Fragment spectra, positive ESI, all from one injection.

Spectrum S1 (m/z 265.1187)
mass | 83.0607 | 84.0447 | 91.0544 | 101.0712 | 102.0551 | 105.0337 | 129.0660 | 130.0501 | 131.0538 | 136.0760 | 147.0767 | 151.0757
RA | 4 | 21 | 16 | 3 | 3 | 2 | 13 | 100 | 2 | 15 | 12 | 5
Neutral formula C13H16N2O4 ([M+H]+); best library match Phenylacetylglutamine, SMILES NC(=O)CCC(NC(=O)Cc1ccccc1)C(=O)O. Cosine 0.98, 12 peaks. Elutes at 4.6 min.
Peak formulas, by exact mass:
  83.0607 = C4H7N2+ (loss of C9H10O4)
  84.0447 = C4H6NO+ (loss of C9H11NO3)
  91.0544 = C7H7+ benzyl/tropylium
  101.0712 = C4H9N2O+ (loss of C9H8O3)
  102.0551 = C4H8NO2+ (loss of C9H9NO2)
  129.0660 = C5H9N2O2+ (loss of C8H8O2)
  130.0501 = C5H8NO3+ (*C(CCC(N)=O)C(=O)O)
  136.0760 = C8H10NO+ (*NC(=O)Cc1ccccc1)
  147.0767 = C5H11N2O3+ (*NC(CCC(N)=O)C(=O)O)

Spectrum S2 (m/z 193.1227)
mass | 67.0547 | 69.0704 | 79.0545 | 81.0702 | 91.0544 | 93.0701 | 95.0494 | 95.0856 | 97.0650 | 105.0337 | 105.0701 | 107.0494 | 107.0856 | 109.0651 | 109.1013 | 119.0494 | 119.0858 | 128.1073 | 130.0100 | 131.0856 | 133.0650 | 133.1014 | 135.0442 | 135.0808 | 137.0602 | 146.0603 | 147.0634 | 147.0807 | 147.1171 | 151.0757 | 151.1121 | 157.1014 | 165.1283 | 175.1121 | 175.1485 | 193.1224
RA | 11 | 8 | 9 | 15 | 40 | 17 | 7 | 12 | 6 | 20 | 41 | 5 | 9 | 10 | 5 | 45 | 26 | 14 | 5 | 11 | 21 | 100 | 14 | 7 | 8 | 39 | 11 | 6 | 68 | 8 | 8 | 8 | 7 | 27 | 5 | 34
Ion formula C12H17O2+; adduct and structure open. Elutes at 4.3 min.
Peak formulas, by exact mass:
  67.0547 = C5H7+ (loss of C7H10O2)
  69.0704 = C5H9+ (loss of C7H8O2)
  79.0545 = C6H7+ (loss of C6H10O2)
  81.0702 = C6H9+ (loss of C6H8O2)
  91.0544 = C7H7+ (loss of C5H10O2)
  93.0701 = C7H9+ (loss of C5H8O2)
  95.0494 = C6H7O+ (loss of C6H10O)
  95.0856 = C7H11+ (loss of C5H6O2)
  97.0650 = C6H9O+ (loss of C6H8O)
  105.0337 = C7H5O+ (loss of C5H12O)
  105.0701 = C8H9+ (loss of C4H8O2)
  107.0494 = C7H7O+ (loss of C5H10O)
  107.0856 = C8H11+ (loss of C4H6O2)
  109.0651 = C7H9O+ (loss of C5H8O)
  109.1013 = C8H13+ (loss of C4H4O2)
  119.0494 = C8H7O+ (loss of C4H10O)
  119.0858 = C9H11+ (loss of C3H6O2)
  131.0856 = C10H11+ (loss of C2H6O2)
  133.0650 = C9H9O+ (loss of C3H8O)
  133.1014 = C10H13+ (loss of C2H4O2)
  135.0442 = C8H7O2+ (loss of C4H10)
  135.0808 = C9H11O+ (loss of C3H6O)
  137.0602 = C8H9O2+ (loss of C4H8)
  147.0807 = C10H11O+ (loss of C2H6O)
  147.1171 = C11H15+ (loss of CH2O2)
  151.0757 = C9H11O2+ (loss of C3H6)
  151.1121 = C10H15O+ (loss of C2H2O)
  157.1014 = C12H13+ (loss of 2 H2O)
  165.1283 = C11H17O+ (loss of CO)
  175.1121 = C12H15O+ (loss of H2O)
  193.1224 = precursor

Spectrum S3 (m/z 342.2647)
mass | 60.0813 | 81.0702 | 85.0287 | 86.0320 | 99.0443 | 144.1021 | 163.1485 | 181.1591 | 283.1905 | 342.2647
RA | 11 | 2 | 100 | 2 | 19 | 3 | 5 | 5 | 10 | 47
Lipid: CAR 12:1 (C19H35NO4, [M+H]+). Elutes at 4.5 min.
Peak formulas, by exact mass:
  60.0813 = C3H10N+
  85.0287 = C4H5O2+
  99.0443 = C5H7O2+
  163.1485 = C12H19+ (loss of C7H17NO4)
  181.1591 = C12H21O+ (loss of C7H15NO3)
  283.1905 = C16H27O4+ (loss of C3H9N)
  342.2647 = precursor

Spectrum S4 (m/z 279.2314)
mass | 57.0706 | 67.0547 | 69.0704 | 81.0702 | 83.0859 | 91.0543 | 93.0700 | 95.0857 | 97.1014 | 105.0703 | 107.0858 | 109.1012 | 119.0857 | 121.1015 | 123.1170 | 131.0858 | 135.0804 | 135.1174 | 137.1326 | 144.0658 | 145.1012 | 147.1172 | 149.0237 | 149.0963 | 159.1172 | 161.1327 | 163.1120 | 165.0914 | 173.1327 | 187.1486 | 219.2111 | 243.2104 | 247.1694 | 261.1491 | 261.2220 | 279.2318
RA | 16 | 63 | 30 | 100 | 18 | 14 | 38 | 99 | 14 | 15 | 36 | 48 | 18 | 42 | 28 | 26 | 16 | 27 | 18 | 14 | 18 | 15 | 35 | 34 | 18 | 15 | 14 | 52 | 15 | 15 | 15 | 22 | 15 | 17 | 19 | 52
Ion formula C18H31O2+; adduct and structure open. May be an in-source fragment. Elutes at 4.5 min.
Peak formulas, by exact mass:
  57.0706 = C4H9+
  67.0547 = C5H7+
  69.0704 = C5H9+
  81.0702 = C6H9+ (loss of C12H22O2)
  83.0859 = C6H11+ (loss of C12H20O2)
  91.0543 = C7H7+ (loss of C11H24O2)
  93.0700 = C7H9+ (loss of C11H22O2)
  95.0857 = C7H11+ (loss of C11H20O2)
  97.1014 = C7H13+ (loss of C11H18O2)
  105.0703 = C8H9+ (loss of C10H22O2)
  107.0858 = C8H11+ (loss of C10H20O2)
  109.1012 = C8H13+ (loss of C10H18O2)
  119.0857 = C9H11+ (loss of C9H20O2)
  121.1015 = C9H13+ (loss of C9H18O2)
  123.1170 = C9H15+ (loss of C9H16O2)
  131.0858 = C10H11+ (loss of C8H20O2)
  135.0804 = C9H11O+ (loss of C9H20O)
  135.1174 = C10H15+ (loss of C8H16O2)
  137.1326 = C10H17+ (loss of C8H14O2)
  145.1012 = C11H13+ (loss of C7H18O2)
  147.1172 = C11H15+ (loss of C7H16O2)
  149.0963 = C10H13O+ (loss of C8H18O)
  161.1327 = C12H17+ (loss of C6H14O2)
  163.1120 = C11H15O+ (loss of C7H16O)
  165.0914 = C10H13O2+ (loss of C8H18)
  219.2111 = C16H27+ (loss of C2H4O2)
  243.2104 = C18H27+ (loss of 2 H2O)
  261.2220 = C18H29O+ (loss of H2O)
  279.2318 = precursor

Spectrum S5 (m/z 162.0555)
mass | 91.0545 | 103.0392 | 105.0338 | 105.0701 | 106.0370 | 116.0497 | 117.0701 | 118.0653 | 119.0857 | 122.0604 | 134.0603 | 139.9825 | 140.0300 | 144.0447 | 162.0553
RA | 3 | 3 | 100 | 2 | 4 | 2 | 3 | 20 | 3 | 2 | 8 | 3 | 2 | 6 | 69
Ion formula C9H8NO2+; adduct and structure open. Elutes at 4.5 min.
Peak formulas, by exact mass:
  105.0338 = C7H5O+ (loss of C2H3NO)
  118.0653 = C8H8N+ (loss of CO2)
  134.0603 = C8H8NO+ (loss of CO)
  144.0447 = C9H6NO+ (loss of H2O)
  162.0553 = precursor

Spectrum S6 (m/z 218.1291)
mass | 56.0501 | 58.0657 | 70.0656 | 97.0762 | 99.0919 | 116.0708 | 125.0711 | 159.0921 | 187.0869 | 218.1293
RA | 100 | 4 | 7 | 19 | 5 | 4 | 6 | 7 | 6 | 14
Level 2: Noramidopyrine | C12H15N3O | [M+H]+ | CNc1c(C)n(C)n(-c2ccccc2)c1=O. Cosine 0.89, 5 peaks. Elutes at 4.6 min.
Peak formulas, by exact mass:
  56.0501 = C3H6N+ (loss of C9H10N2O)
  58.0657 = C3H8N+ (loss of C9H8N2O)
  70.0656 = C4H8N+ (loss of C8H8N2O)
  97.0762 = C5H9N2+ (loss of C7H7NO)
  159.0921 = C10H11N2+ (loss of C2H5NO)
  218.1293 = precursor

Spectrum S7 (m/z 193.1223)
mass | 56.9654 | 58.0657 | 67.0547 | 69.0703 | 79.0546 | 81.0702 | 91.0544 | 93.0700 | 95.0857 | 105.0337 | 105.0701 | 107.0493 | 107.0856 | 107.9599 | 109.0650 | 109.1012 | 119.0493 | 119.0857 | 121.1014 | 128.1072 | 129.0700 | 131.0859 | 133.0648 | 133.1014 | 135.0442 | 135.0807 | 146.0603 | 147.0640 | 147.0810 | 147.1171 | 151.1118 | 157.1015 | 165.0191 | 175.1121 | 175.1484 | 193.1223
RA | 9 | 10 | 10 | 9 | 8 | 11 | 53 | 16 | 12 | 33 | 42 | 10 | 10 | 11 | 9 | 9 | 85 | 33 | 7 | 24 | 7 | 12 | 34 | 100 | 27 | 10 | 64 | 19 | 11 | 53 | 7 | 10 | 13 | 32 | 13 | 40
Ion formula C12H17O2+; adduct and structure open. May be an in-source fragment. Elutes at 4.5 min.
Peak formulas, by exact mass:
  67.0547 = C5H7+ (loss of C7H10O2)
  69.0703 = C5H9+ (loss of C7H8O2)
  79.0546 = C6H7+ (loss of C6H10O2)
  81.0702 = C6H9+ (loss of C6H8O2)
  91.0544 = C7H7+ (loss of C5H10O2)
  93.0700 = C7H9+ (loss of C5H8O2)
  95.0857 = C7H11+ (loss of C5H6O2)
  105.0337 = C7H5O+ (loss of C5H12O)
  105.0701 = C8H9+ (loss of C4H8O2)
  107.0493 = C7H7O+ (loss of C5H10O)
  107.0856 = C8H11+ (loss of C4H6O2)
  109.0650 = C7H9O+ (loss of C5H8O)
  109.1012 = C8H13+ (loss of C4H4O2)
  119.0493 = C8H7O+ (loss of C4H10O)
  119.0857 = C9H11+ (loss of C3H6O2)
  121.1014 = C9H13+ (loss of C3H4O2)
  129.0700 = C10H9+ (loss of C2H8O2)
  131.0859 = C10H11+ (loss of C2H6O2)
  133.0648 = C9H9O+ (loss of C3H8O)
  133.1014 = C10H13+ (loss of C2H4O2)
  135.0442 = C8H7O2+ (loss of C4H10)
  135.0807 = C9H11O+ (loss of C3H6O)
  147.0810 = C10H11O+ (loss of C2H6O)
  147.1171 = C11H15+ (loss of CH2O2)
  151.1118 = C10H15O+ (loss of C2H2O)
  157.1015 = C12H13+ (loss of 2 H2O)
  175.1121 = C12H15O+ (loss of H2O)
  193.1223 = precursor

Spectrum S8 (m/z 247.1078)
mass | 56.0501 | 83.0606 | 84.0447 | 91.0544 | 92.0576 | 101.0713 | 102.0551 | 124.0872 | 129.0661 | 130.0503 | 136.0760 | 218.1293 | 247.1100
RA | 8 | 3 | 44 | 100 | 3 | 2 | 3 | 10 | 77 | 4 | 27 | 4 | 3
C13H14N2O3, seen as [M+H]+. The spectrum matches Antineoplaston A10, O=C1CCC(NC(=O)Cc2ccccc2)C(=O)N1 (MSI level 2). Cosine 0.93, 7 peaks. Elutes at 4.5 min.
Peak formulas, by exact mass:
  56.0501 = C3H6N+ (loss of C10H9NO3)
  83.0606 = C4H7N2+ (loss of C9H8O3)
  84.0447 = C4H6NO+ (loss of C9H9NO2)
  91.0544 = C7H7+ benzyl/tropylium
  101.0713 = C4H9N2O+ (loss of C9H6O2)
  129.0661 = C5H9N2O2+ (*NC1CCC(=O)NC1=O)
  136.0760 = C8H10NO+ (*NC(=O)Cc1ccccc1)
  247.1100 = precursor

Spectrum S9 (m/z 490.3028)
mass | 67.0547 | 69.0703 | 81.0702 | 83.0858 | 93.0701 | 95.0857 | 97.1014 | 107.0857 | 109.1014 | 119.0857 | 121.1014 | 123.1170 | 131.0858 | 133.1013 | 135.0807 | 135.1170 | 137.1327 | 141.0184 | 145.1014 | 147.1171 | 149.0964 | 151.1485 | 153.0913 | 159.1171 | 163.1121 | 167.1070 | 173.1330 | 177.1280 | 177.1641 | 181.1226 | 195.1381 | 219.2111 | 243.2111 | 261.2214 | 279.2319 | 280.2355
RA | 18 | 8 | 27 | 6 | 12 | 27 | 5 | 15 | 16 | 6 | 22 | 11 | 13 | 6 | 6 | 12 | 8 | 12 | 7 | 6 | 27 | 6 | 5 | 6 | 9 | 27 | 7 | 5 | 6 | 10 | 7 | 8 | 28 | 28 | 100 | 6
Ion C24H44NO9+, likely [M+NH4]+ of C24H40O9; structure open. Elutes at 4.4 min.
Peak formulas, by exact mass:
  67.0547 = C5H7+
  69.0703 = C5H9+
  81.0702 = C6H9+
  83.0858 = C6H11+
  93.0701 = C7H9+
  95.0857 = C7H11+
  97.1014 = C7H13+
  107.0857 = C8H11+
  109.1014 = C8H13+
  119.0857 = C9H11+
  121.1014 = C9H13+
  123.1170 = C9H15+
  131.0858 = C10H11+
  133.1013 = C10H13+
  135.0807 = C9H11O+
  135.1170 = C10H15+
  137.1327 = C10H17+
  141.0184 = C6H5O4+
  145.1014 = C11H13+
  147.1171 = C11H15+
  149.0964 = C10H13O+
  151.1485 = C11H19+
  153.0913 = C9H13O2+
  159.1171 = C12H15+
  163.1121 = C11H15O+
  167.1070 = C10H15O2+
  173.1330 = C13H17+
  177.1280 = C12H17O+
  177.1641 = C13H21+
  181.1226 = C11H17O2+
  195.1381 = C12H19O2+
  219.2111 = C16H27+
  243.2111 = C18H27+
  261.2214 = C18H29O+
  279.2319 = C18H31O2+

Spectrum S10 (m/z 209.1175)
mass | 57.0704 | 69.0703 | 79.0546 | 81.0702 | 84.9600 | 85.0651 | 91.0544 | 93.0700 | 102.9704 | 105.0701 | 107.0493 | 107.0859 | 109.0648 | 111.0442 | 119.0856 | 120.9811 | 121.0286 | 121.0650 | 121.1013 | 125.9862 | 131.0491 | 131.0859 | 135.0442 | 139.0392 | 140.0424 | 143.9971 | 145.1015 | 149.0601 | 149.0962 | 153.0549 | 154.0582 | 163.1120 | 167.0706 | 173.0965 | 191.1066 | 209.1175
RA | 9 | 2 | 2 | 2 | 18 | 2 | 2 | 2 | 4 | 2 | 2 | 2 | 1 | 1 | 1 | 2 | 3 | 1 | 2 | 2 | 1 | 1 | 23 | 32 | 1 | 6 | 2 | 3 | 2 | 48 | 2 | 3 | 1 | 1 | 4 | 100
Ion formula C12H17O3+; adduct and structure open. Elutes at 4.5 min.
Peak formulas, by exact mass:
  57.0704 = C4H9+ (loss of C8H8O3)
  69.0703 = C5H9+ (loss of C7H8O3)
  79.0546 = C6H7+ (loss of C6H10O3)
  91.0544 = C7H7+ (loss of C5H10O3)
  93.0700 = C7H9+ (loss of C5H8O3)
  107.0493 = C7H7O+ (loss of C5H10O2)
  121.0286 = C7H5O2+ (loss of C5H12O)
  135.0442 = C8H7O2+ (loss of C4H10O)
  139.0392 = C7H7O3+ (loss of C5H10)
  149.0601 = C9H9O2+ (loss of C3H8O)
  149.0962 = C10H13O+ (loss of C2H4O2)
  153.0549 = C8H9O3+ (loss of C4H8)
  163.1120 = C11H15O+ (loss of CH2O2)
  191.1066 = C12H15O2+ (loss of H2O)
  209.1175 = precursor

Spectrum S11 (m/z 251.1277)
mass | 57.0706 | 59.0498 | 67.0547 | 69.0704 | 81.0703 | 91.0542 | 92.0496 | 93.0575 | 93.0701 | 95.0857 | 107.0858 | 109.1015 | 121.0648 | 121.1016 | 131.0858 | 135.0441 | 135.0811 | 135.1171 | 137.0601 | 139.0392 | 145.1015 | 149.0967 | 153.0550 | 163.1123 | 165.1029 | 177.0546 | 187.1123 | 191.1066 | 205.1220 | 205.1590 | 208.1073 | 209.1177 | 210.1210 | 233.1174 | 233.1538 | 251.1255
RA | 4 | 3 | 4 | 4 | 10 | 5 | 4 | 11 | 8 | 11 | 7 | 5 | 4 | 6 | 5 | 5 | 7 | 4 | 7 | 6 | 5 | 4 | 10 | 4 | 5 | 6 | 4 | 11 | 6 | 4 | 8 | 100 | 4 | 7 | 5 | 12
Ion C14H19O4+, likely [M+H]+ of C14H18O4; structure open. Elutes at 4.5 min.
Peak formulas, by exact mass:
  81.0703 = C6H9+ (loss of C8H10O4)
  91.0542 = C7H7+ (loss of C7H12O4)
  93.0701 = C7H9+ (loss of C7H10O4)
  95.0857 = C7H11+ (loss of C7H8O4)
  107.0858 = C8H11+ (loss of C6H8O4)
  109.1015 = C8H13+ (loss of C6H6O4)
  121.1016 = C9H13+ (loss of C5H6O4)
  131.0858 = C10H11+ (loss of C4H8O4)
  135.0441 = C8H7O2+ (loss of C6H12O2)
  135.0811 = C9H11O+ (loss of C5H8O3)
  137.0601 = C8H9O2+ (loss of C6H10O2)
  139.0392 = C7H7O3+ (loss of C7H12O)
  145.1015 = C11H13+ (loss of C3H6O4)
  149.0967 = C10H13O+ (loss of C4H6O3)
  153.0550 = C8H9O3+ (loss of C6H10O)
  163.1123 = C11H15O+ (loss of C3H4O3)
  177.0546 = C10H9O3+ (loss of C4H10O)
  191.1066 = C12H15O2+ (loss of C2H4O2)
  205.1220 = C13H17O2+ (loss of CH2O2)
  209.1177 = C12H17O3+ (loss of C2H2O)
  233.1174 = C14H17O3+ (loss of H2O)
  251.1255 = precursor

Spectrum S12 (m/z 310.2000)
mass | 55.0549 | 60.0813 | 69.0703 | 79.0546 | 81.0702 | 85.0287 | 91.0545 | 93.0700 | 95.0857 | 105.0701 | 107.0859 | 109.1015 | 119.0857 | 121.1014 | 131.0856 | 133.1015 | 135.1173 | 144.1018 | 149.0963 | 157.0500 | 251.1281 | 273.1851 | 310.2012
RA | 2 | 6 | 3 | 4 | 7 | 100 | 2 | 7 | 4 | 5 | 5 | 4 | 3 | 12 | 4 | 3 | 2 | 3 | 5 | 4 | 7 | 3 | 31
acylcarnitine; CAR 10:3; C17H27NO4; [M+H]+. Elutes at 4.4 min.
Peak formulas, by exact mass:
  60.0813 = C3H10N+
  79.0546 = C6H7+
  81.0702 = C6H9+
  85.0287 = C4H5O2+
  93.0700 = C7H9+
  95.0857 = C7H11+
  105.0701 = C8H9+
  107.0859 = C8H11+
  121.1014 = C9H13+ (loss of C8H15NO4)
  149.0963 = C10H13O+ (loss of C7H15NO3)
  157.0500 = C7H9O4+ (loss of C10H19N)
  251.1281 = C14H19O4+ (loss of C3H9N)
  310.2012 = precursor

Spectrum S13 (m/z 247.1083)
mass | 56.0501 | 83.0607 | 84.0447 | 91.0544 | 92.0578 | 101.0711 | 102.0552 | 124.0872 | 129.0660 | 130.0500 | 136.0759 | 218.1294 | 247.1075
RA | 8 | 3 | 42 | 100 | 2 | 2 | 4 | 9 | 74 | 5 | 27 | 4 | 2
Antineoplaston A10, C13H14N2O3, [M+H]+, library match (level 2). SMILES O=C1CCC(NC(=O)Cc2ccccc2)C(=O)N1. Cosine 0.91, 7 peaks. Elutes at 4.3 min.
Peak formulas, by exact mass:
  56.0501 = C3H6N+ (loss of C10H9NO3)
  83.0607 = C4H7N2+ (loss of C9H8O3)
  84.0447 = C4H6NO+ (loss of C9H9NO2)
  91.0544 = C7H7+ benzyl/tropylium
  101.0711 = C4H9N2O+ (loss of C9H6O2)
  129.0660 = C5H9N2O2+ (*NC1CCC(=O)NC1=O)
  136.0759 = C8H10NO+ (*NC(=O)Cc1ccccc1)
  247.1075 = precursor

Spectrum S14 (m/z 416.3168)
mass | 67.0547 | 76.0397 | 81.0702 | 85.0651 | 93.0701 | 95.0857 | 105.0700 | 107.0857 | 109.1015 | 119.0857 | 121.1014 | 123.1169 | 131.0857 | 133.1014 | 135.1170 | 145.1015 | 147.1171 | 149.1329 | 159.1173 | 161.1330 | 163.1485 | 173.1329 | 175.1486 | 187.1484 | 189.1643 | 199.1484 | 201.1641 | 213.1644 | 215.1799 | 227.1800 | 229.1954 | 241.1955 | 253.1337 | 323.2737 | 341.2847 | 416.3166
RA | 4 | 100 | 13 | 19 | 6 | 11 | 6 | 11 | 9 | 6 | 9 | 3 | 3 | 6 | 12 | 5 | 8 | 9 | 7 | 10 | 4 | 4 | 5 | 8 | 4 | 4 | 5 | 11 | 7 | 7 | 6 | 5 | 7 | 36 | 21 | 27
Ion formula C26H42NO3+; adduct and structure open. Elutes at 4.4 min.
Peak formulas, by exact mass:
  76.0397 = C2H6NO2+
  81.0702 = C6H9+
  85.0651 = C5H9O+
  93.0701 = C7H9+
  95.0857 = C7H11+
  105.0700 = C8H9+
  107.0857 = C8H11+
  109.1015 = C8H13+
  119.0857 = C9H11+
  121.1014 = C9H13+
  133.1014 = C10H13+
  135.1170 = C10H15+
  145.1015 = C11H13+
  147.1171 = C11H15+
  149.1329 = C11H17+
  159.1173 = C12H15+
  161.1330 = C12H17+
  163.1485 = C12H19+
  173.1329 = C13H17+
  175.1486 = C13H19+
  187.1484 = C14H19+
  189.1643 = C14H21+
  201.1641 = C15H21+
  213.1644 = C16H21+
  215.1799 = C16H23+
  227.1800 = C17H23+ (loss of C9H19NO3)
  229.1954 = C17H25+ (loss of C9H17NO3)
  241.1955 = C18H25+ (loss of C8H17NO3)
  323.2737 = C24H35+ (loss of C2H7NO3)
  341.2847 = C24H37O+ (loss of C2H5NO2)
  416.3166 = precursor

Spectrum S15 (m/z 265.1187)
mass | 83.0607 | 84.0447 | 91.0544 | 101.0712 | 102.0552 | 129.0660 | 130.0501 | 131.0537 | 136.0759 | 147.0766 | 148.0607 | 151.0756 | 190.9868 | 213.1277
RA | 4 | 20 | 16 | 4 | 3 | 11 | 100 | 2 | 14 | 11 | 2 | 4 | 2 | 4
Level 2: Phenylacetylglutamine | C13H16N2O4 | [M+H]+ | NC(=O)CCC(NC(=O)Cc1ccccc1)C(=O)O. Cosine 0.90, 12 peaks. Elutes at 4.4 min.
Peak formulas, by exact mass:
  83.0607 = C4H7N2+ (loss of C9H10O4)
  84.0447 = C4H6NO+ (loss of C9H11NO3)
  91.0544 = C7H7+ benzyl/tropylium
  101.0712 = C4H9N2O+ (loss of C9H8O3)
  102.0552 = C4H8NO2+ (loss of C9H9NO2)
  129.0660 = C5H9N2O2+ (loss of C8H8O2)
  130.0501 = C5H8NO3+ (*C(CCC(N)=O)C(=O)O)
  136.0759 = C8H10NO+ (*NC(=O)Cc1ccccc1)
  147.0766 = C5H11N2O3+ (*NC(CCC(N)=O)C(=O)O)

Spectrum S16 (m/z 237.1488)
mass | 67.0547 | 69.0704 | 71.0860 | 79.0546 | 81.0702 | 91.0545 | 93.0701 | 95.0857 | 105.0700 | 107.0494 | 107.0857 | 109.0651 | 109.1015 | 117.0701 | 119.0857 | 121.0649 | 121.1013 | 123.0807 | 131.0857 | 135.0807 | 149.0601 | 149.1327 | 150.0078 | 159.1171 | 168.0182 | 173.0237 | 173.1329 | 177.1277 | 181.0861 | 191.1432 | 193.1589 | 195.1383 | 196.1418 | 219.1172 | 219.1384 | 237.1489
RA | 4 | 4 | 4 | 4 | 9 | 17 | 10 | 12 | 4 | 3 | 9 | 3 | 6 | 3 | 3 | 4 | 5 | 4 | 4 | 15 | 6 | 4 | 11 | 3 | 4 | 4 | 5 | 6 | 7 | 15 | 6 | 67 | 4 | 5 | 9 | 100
Ion formula C14H21O3+; adduct and structure open. Elutes at 4.4 min.
Peak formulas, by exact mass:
  67.0547 = C5H7+ (loss of C9H14O3)
  69.0704 = C5H9+ (loss of C9H12O3)
  71.0860 = C5H11+ (loss of C9H10O3)
  79.0546 = C6H7+ (loss of C8H14O3)
  81.0702 = C6H9+ (loss of C8H12O3)
  91.0545 = C7H7+ (loss of C7H14O3)
  93.0701 = C7H9+ (loss of C7H12O3)
  95.0857 = C7H11+ (loss of C7H10O3)
  105.0700 = C8H9+ (loss of C6H12O3)
  107.0494 = C7H7O+ (loss of C7H14O2)
  107.0857 = C8H11+ (loss of C6H10O3)
  109.0651 = C7H9O+ (loss of C7H12O2)
  109.1015 = C8H13+ (loss of C6H8O3)
  117.0701 = C9H9+ (loss of C5H12O3)
  119.0857 = C9H11+ (loss of C5H10O3)
  121.0649 = C8H9O+ (loss of C6H12O2)
  121.1013 = C9H13+ (loss of C5H8O3)
  123.0807 = C8H11O+ (loss of C6H10O2)
  131.0857 = C10H11+ (loss of C4H10O3)
  135.0807 = C9H11O+ (loss of C5H10O2)
  149.0601 = C9H9O2+ (loss of C5H12O)
  149.1327 = C11H17+ (loss of C3H4O3)
  159.1171 = C12H15+ (loss of C2H6O3)
  173.1329 = C13H17+ (loss of CH2O2 + H2O)
  177.1277 = C12H17O+ (loss of C2H4O2)
  181.0861 = C10H13O3+ (loss of C4H8)
  191.1432 = C13H19O+ (loss of CH2O2)
  193.1589 = C13H21O+ (loss of CO2)
  195.1383 = C12H19O2+ (loss of C2H2O)
  219.1384 = C14H19O2+ (loss of H2O)
  237.1489 = precursor

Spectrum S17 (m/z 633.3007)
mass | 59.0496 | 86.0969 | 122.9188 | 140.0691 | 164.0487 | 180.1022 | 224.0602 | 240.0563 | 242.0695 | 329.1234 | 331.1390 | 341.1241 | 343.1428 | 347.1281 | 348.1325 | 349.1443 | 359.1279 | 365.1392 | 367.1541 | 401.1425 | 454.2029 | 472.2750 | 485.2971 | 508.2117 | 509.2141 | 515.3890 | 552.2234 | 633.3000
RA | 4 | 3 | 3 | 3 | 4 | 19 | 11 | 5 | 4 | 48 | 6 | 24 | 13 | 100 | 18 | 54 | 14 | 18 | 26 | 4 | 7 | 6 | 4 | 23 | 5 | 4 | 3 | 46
Unassigned. Elutes at 4.5 min.

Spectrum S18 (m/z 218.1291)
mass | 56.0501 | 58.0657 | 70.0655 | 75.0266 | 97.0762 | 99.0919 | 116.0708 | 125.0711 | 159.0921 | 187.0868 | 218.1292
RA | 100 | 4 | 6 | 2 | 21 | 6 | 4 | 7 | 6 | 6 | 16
[M+H]+ of Noramidopyrine (C12H15N3O); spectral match. c1(-n2c(=O)c(NC)c(C)n2C)ccccc1. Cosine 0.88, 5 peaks. Elutes at 4.4 min.
Peak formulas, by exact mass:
  56.0501 = C3H6N+ (loss of C9H10N2O)
  58.0657 = C3H8N+ (loss of C9H8N2O)
  70.0655 = C4H8N+ (loss of C8H8N2O)
  97.0762 = C5H9N2+ (loss of C7H7NO)
  159.0921 = C10H11N2+ (loss of C2H5NO)
  218.1292 = precursor

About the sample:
Sample origin: Homo sapiens
Mass spectrometer: Q Exactive
Sample: extract: methanol; material: urine; clinical group: healthy; method: C18 positive ESI, Q Exactive
Title: Amerindians UrbanizationGradient
MassIVE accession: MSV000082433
